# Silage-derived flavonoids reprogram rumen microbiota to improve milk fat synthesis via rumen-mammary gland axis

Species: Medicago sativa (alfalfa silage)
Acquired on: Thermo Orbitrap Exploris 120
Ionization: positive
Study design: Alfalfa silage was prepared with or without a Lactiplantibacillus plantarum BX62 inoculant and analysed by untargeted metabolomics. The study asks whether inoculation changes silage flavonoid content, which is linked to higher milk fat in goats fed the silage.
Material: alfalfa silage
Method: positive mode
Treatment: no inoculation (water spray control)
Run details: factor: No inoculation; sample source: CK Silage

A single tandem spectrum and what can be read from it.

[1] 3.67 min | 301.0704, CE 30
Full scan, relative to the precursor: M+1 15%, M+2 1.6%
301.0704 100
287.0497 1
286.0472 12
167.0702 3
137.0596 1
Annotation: The ion is C16H13O6+.
Peak formulas, by exact mass: 301.0704 C16H13O6+ precursor | 286.0472 C15H10O6+• | 137.0596 C8H9O2+ (C8H4O4 lost)
